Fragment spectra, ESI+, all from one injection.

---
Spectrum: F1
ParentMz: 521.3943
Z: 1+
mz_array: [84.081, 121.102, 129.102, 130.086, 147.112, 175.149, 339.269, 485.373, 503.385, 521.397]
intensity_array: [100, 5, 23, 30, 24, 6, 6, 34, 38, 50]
annotation: ["C5H10N+", "C9H13+", "C6H13N2O+", "C6H12NO2+", "C6H15N2O2+", "C13H19+", null, "C30H49N2O3+", "C30H51N2O4+", "C30H53N2O5+ (precursor)"]
Result: C30H53N2O5+; most likely C30H52N2O5 as [M+H]+. No structure assigned. Likely class: Steroids and steroid derivatives. Confidence 0.96. Observed at 4.5 min.

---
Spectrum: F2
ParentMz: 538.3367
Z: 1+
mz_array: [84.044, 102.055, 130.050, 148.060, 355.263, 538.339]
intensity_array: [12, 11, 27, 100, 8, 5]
annotation: ["C4H6NO+", "C4H8NO2+", "C5H8NO3+", "C5H10NO4+", "C24H35O2+", "C29H48NO8+ (precursor)"]
Result: C29H48NO8+; most likely C29H47NO8 as [M+H]+. No structure assigned. Likely class: Steroids and steroid derivatives. Confidence 0.98. Observed at 4.5 min.

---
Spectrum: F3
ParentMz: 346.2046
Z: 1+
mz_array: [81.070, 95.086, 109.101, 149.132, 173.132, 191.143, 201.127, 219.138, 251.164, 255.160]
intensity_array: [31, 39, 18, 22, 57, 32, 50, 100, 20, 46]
annotation: ["C6H9+", "C7H11+", "C8H13+", "C11H17+", "C13H17+", "C13H19O+", "C14H17O+", "C14H19O2+", "C15H23O3+", "C14H23O4+"]
Result: Formula only (level 4): ion C17H32NO4S+; adduct uncertain. Observed at 4.4 min.

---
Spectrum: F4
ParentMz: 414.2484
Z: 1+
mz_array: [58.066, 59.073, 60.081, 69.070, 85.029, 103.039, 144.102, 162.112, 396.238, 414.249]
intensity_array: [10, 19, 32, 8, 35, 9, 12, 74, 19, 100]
annotation: ["C3H8N+", null, "C3H10N+", "C5H9+", "C4H5O2+", "C4H7O3+", "C7H14NO2+", "C7H16NO3+", "C21H34NO6+", "C21H36NO7+ (precursor)"]
Result: C21H36NO7+; most likely C21H35NO7 as [M+H]+. No structure assigned. Confidence 0.92. Observed at 4.5 min.

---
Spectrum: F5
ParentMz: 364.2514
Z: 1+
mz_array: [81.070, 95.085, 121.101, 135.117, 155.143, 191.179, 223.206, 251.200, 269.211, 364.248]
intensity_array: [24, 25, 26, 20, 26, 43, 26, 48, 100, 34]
annotation: ["C6H9+", "C7H11+", "C9H13+", "C10H15+", "C10H19O+", "C14H23+", "C15H27O+", "C16H27O2+", "C16H29O3+", "C18H38NO4S+ (precursor)"]
Result: Precursor ion composition C18H38NO4S+; no structure assigned. Observed at 4.4 min.

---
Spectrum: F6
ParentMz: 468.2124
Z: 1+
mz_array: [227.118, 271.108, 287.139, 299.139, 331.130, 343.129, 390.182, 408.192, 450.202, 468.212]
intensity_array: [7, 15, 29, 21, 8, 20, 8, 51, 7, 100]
annotation: ["C14H15N2O+", "C15H15N2O3+", "C16H19N2O3+", "C17H19N2O3+", null, "C18H19N2O5+", null, "C23H26N3O4+", "C25H28N3O5+", "C25H30N3O6+ (precursor)"]
Result: C25H30N3O6+; most likely C25H29N3O6 as [M+H]+. No structure assigned. Likely class: Tetrapyrroles and derivatives. Confidence 0.99. Observed at 4.5 min.
Structure candidates for C25H29N3O6 [M+H]+, most likely first: CCC1=C(C)C(=Cc2[nH]c(C=C3NC(=O)C(C)=C3CCC(=O)O)c(CCC(=O)O)c2C)NC1=O (in silico), p=0.10; CCC1=C(C)C(=O)NC1=Cc1[nH]c(C=C2NC(=O)C(C)=C2CCC(=O)O)c(CCC(=O)O)c1C (in silico), p=0.03; something else, p=0.87

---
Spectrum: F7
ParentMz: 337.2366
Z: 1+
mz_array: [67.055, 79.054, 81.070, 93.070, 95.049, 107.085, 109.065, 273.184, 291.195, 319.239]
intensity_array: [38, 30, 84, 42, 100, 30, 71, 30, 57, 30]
annotation: ["C5H7+", "C6H7+", "C6H9+", "C7H9+", "C6H7O+", "C8H11+", "C7H9O+", null, null, null]
Result: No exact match. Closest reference: FA 18:3;O2 ([M+H-H2O]+ 293.2111), shifted by +44.0262 (+C2H4O). That gives C20H33O4+. The formula is firmer than the structure. Observed at 4.4 min.

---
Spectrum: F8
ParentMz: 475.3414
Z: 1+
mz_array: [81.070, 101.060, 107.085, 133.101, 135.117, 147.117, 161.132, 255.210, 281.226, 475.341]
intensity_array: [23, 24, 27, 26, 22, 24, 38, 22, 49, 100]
annotation: ["C6H9+", null, "C8H11+", "C10H13+", "C10H15+", "C11H15+", "C12H17+", null, null, "C29H47O5+ (precursor)"]
Result: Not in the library, but it fragments like 9-acetyl-17-hydroxy-10,14-dimethyl-20-oxahexacyclo[11.9.0.0<2,10>.0<4,9>.0<14, 19>.0<19,21>]docosane (CC(=O)C12CCCCC1CC1C3CC4OC45CC(O)CCC5(C)C3CCC12C) offset by +88.0524 = +C4H8O2. Ion C29H47O5+, neutral C29H46O5. The scaffold is a hypothesis. Observed at 4.4 min.

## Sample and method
Source given for the study: environmental samples
MS platform: Q Exactive
Run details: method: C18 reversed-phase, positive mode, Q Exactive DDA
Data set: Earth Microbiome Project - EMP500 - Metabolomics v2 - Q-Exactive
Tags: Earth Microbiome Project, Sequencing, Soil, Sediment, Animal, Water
